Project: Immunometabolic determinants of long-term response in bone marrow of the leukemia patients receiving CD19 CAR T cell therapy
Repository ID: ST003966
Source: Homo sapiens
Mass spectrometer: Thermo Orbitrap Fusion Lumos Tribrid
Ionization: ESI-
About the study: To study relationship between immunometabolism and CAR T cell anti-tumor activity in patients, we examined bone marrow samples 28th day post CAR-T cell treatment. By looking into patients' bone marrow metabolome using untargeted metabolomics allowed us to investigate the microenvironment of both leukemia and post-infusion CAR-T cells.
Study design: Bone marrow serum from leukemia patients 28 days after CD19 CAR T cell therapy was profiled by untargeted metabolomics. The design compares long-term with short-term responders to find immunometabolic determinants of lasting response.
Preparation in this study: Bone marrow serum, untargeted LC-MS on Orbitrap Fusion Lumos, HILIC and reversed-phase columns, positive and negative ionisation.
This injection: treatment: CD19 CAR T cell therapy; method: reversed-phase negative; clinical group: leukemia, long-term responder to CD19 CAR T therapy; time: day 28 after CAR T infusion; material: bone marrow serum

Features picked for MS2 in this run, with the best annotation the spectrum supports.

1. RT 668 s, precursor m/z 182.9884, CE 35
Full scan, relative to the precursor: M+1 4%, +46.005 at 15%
(66.998 2),(68.995 100) [CF3-],(112.985 27) [C2F3O2-],(116.995 6)
The ion is C3HF6O2-. Likely class: Organooxygen compounds. Estimated probability 0.92.

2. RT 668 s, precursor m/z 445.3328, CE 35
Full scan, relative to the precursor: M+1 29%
(57.034 2) [C3H5O-],(59.013 7) [C2H3O2-],(71.013 2) [C3H3O2-],(81.034 2) [C5H5O-],(83.050 7) [C5H7O-],(87.008 2) [C3H3O3-],(97.065 3) [C6H9O-],(143.070 2) [C7H11O3-],(205.159 8) [C14H21O-],(217.008 2),(222.162 5) [C14H22O2-•],(223.169 8) [C14H23O2-],(233.002 2),(252.989 4),(272.994 3),(280.983 4),(300.990 4),(320.996 2),(383.331 5) [C27H43O-],(401.341 16) [C27H45O2-],(427.320 6) [C28H43O3-],(445.331 100) [C28H45O4- (precursor)]
C28H45O4-; most likely C28H46O4 as [M-H]-. No structure assigned. Estimated probability 0.93.

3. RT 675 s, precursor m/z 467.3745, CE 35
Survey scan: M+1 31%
(57.034 4) [C3H5O-],(111.081 1),(125.096 2),(139.112 2) [C9H15O-],(141.128 13) [C9H17O-],(167.107 1),(228.989 1),(239.201 2) [C15H27O2-],(262.992 1),(263.237 32) [C18H31O-],(264.240 2),(281.247 8) [C18H33O2-],(282.999 2),(302.985 3),(303.005 1),(307.227 4) [C19H31O3-],(322.992 2),(405.372 7) [C27H49O2-],(423.383 9) [C27H51O3-],(449.362 48) [C28H49O4-],(450.366 5),(467.373 100) [C28H51O5- (precursor)]
C28H51O5-; most likely C28H52O5 as [M-H]-. No structure assigned. Estimated probability 0.98.

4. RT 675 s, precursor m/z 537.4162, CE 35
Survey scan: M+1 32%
(127.112 3),(141.128 4),(171.102 2),(223.170 9) [C14H23O2-],(255.232 4),(279.232 3),(297.243 15) [C18H33O3-],(313.238 7),(315.253 100) [C18H35O4-],(316.257 5)
Tentative composition C32H57O6-. Estimated probability 0.83.

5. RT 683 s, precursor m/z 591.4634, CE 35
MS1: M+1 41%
(139.112 5) [C9H15O-],(155.107 4) [C9H15O2-],(171.102 15) [C9H15O3-],(183.102 5) [C10H15O3-],(201.112 38) [C10H17O4-],(277.216 6) [C18H29O2-],(279.232 4) [C18H31O2-],(282.998 4),(295.227 7) [C18H31O3-],(303.004 6),(313.237 5) [C18H33O4-],(314.985 4),(315.253 7) [C18H35O4-],(323.011 6),(338.985 4),(343.017 3),(371.331 7) [C26H43O-],(386.985 3),(389.341 17) [C26H45O2-],(555.441 5),(573.451 13) [C36H61O5-],(591.462 100) [C36H63O6- (precursor)]
The ion is C36H63O6-. Likely class: Fatty Acyls. Estimated probability 0.98.

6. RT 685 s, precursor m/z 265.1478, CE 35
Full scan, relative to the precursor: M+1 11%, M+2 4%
(68.995 6),(96.960 100) [HO4S-],(112.985 4),(178.992 2),(265.147 12) [C12H25O4S- (precursor)]
Dodecyl sulfate, CCCCCCCCCCCCOS(=O)(=O)O or a close isomer (C12H26O4S, [M-H]-). Likely class: Organic sulfuric acids and derivatives. Estimated probability 0.90.
Chance of each structure for C12H26O4S [M-H]-: Dodecyl sulfate, CCCCCCCCCCCCOS(=O)(=O)O, p=0.90; something else, p=0.10

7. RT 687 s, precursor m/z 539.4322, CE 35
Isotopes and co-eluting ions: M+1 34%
(71.050 3) [C4H7O-],(101.060 4) [C5H9O2-],(141.128 16) [C9H17O-],(171.102 5) [C9H15O3-],(179.180 12) [C13H23-],(185.154 4) [C11H21O2-],(213.185 9) [C13H25O2-],(223.169 6) [C14H23O2-],(241.180 8) [C14H25O3-],(255.232 6) [C16H31O2-],(257.175 8) [C14H25O4-],(259.190 24) [C14H27O4-],(279.232 36) [C18H31O2-],(281.247 5) [C18H33O2-],(297.242 28) [C18H33O3-],(313.237 4) [C18H33O4-],(315.253 42) [C18H35O4-],(335.294 5) [C22H39O2-],(477.430 6) [C31H57O3-],(495.440 5) [C31H59O4-],(521.419 12) [C32H57O5-],(539.430 100) [C32H59O6- (precursor)]
C32H59O6-; most likely C32H60O6 as [M-H]-. No structure assigned. Estimated probability 0.99.

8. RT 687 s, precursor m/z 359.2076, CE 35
(59.013 11) [C2H3O2-],(65.003 19) [C4HO-],(68.995 17),(87.008 11) [C3H3O3-],(92.995 39),(111.008 89) [C5H3O3-],(112.987 17) [C4HO4-],(116.995 11),(136.987 11),(140.995 9),(143.107 100) [C8H15O2-],(167.107 17) [C10H15O2-],(185.118 21) [C10H17O3-],(202.992 10),(204.989 12),(213.112 39) [C11H17O4-],(215.092 21) [C10H15O5-],(239.091 30),(254.985 87),(274.991 12),(278.985 11),(290.986 11)
C18H31O7-; most likely C18H32O7 as [M-H]-. No structure assigned. Likely class: Carboxylic acids and derivatives. Estimated probability 0.98.
Chance of each structure for C18H32O7 [M-H]-: CCCCCCOC(=O)CC(O)(CC(=O)OCCCCCC)C(=O)O, p=0.44; 5-hexoxy-3-hexoxycarbonyl-3-hydroxy-5-oxopentanoic acid, CCCCCCOC(=O)CC(O)(CC(=O)O)C(=O)OCCCCCC, p=0.05; something else, p=0.51
